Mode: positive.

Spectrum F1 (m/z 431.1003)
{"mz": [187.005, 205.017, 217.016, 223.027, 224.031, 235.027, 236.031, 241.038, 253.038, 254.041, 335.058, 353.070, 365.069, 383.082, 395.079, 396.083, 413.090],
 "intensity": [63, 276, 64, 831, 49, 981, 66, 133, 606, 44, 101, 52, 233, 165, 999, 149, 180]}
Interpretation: Precursor ion composition C17H13F2N8O4+; no structure assigned. Elutes at 2.0 min.
Peak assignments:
- 205.017 = C5H3F2N4O3+
- 353.070 = C15H7F2N8O+
- 365.069 = C16H7F2N8O+
- 383.082 = C16H9F2N8O2+
- 395.079 = C17H9F2N8O2+
- 413.090 = C17H11F2N8O3+

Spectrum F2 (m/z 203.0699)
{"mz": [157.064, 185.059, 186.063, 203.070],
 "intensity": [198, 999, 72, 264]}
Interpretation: Ion formula C12H11O3+; adduct and structure open. (p = 1.00). Elutes at 2.0 min.
Peak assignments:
- 157.064 = C11H9O+
- 185.059 = C12H9O2+
- 203.070 = precursor

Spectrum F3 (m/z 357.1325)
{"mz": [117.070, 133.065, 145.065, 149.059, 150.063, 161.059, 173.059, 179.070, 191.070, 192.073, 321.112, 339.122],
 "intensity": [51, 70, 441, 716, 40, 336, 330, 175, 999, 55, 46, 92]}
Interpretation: Ion formula C20H21O6+; adduct and structure open. (p = 1.00). Elutes at 2.0 min.
Peak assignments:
- 117.070 = C9H9+
- 133.065 = C9H9O+
- 145.065 = C10H9O+
- 149.059 = C9H9O2+
- 161.059 = C10H9O2+
- 173.059 = C11H9O2+
- 179.070 = C10H11O3+
- 191.070 = C11H11O3+
- 321.112 = C20H17O4+
- 339.122 = C20H19O5+

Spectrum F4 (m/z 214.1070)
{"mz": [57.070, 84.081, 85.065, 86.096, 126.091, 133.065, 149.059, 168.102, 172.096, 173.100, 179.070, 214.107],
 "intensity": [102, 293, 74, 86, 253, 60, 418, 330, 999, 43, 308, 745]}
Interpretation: C10H16NO4+; most likely C10H15NO4 as [M+H]+. No structure assigned. (p = 0.74). Elutes at 2.0 min.
Peak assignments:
- 57.070 = C4H9+
- 84.081 = C5H10N+
- 85.065 = C5H9O+
- 86.096 = C5H12N+
- 126.091 = C7H12NO+
- 133.065 = C9H9O+
- 149.059 = C9H9O2+
- 168.102 = C9H14NO2+
- 172.096 = C8H14NO3+
- 179.070 = C10H11O3+
- 214.107 = precursor

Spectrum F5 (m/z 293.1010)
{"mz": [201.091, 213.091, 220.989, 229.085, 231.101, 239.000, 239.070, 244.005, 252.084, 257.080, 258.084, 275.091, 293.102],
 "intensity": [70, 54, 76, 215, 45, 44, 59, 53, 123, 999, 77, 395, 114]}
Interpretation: Formula C15H16O6, ion [M+H]+. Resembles Altenuene (COc1cc(O)c2c(c1)C1=CC(O)C(O)CC1(C)OC2=O) but not peak for peak; possibly an isomer. Class: Benzopyrans. Elutes at 2.1 min.
Peak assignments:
- 201.091 = C13H13O2+
- 213.091 = C14H13O2+
- 229.085 = C14H13O3+
- 231.101 = C14H15O3+
- 239.070 = C15H11O3+
- 257.080 = C15H13O4+
- 275.091 = C15H15O5+
- 293.102 = precursor

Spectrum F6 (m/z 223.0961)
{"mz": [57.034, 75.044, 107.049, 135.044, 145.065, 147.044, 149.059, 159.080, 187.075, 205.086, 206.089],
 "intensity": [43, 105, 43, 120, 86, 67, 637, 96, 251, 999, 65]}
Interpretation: Ion formula C12H15O4+; adduct and structure open. (p = 1.00). Elutes at 2.1 min.
Peak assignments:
- 57.034 = C3H5O+
- 75.044 = C3H7O2+
- 107.049 = C7H7O+
- 135.044 = C8H7O2+
- 145.065 = C10H9O+
- 147.044 = C9H7O2+
- 149.059 = C9H9O2+
- 159.080 = C11H11O+
- 187.075 = C12H11O2+
- 205.086 = C12H13O3+

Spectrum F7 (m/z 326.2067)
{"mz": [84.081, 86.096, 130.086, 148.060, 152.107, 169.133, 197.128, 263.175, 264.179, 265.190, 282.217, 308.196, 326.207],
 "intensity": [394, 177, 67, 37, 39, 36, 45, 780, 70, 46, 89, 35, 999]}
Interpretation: Ion formula C16H28N3O4+; adduct and structure open. Class: Carboxylic acids and derivatives. (p = 0.99). Elutes at 2.1 min.
Peak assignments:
- 84.081 = C5H10N+
- 86.096 = C5H12N+
- 130.086 = C6H12NO2+
- 148.060 = C5H10NO4+
- 152.107 = C9H14NO+
- 169.133 = C9H17N2O+
- 197.128 = C10H17N2O2+
- 263.175 = C15H23N2O2+
- 265.190 = C15H25N2O2+
- 282.217 = C15H28N3O2+
- 308.196 = C16H26N3O3+
- 326.207 = precursor

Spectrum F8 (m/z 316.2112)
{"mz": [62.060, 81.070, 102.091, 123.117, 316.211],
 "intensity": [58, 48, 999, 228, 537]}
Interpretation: C16H30NO5+; most likely C16H29NO5 as [M+H]+. No structure assigned. Class: Fatty Acyls. (p = 0.92). Elutes at 2.2 min.
Peak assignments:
- 62.060 = C2H8NO+
- 81.070 = C6H9+
- 102.091 = C5H12NO+
- 123.117 = C9H15+
- 316.211 = precursor
Ranked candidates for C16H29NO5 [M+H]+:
- 0.11 COC(=O)CCC(=O)OCCN1C(C)(C)CC(O)CC1(C)C
- 0.03 CC1(C)CC(OC(=O)CCCC(=O)O)CC(C)(C)N1CCO (in silico)
- 0.03 COC(=O)CCC(=O)OC1CC(C)(C)N(CCO)C(C)(C)C1 (in silico)
- 0.83 something else

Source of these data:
Species: Alternaria
Acquired on: Q Exactive
Run details: extract: ethyl acetate; time: 3 weeks; material: fungal culture extract; method: C18 reverse phase, positive ESI, Q Exactive
Dataset: Chemical and Genetic Fungal Diversity
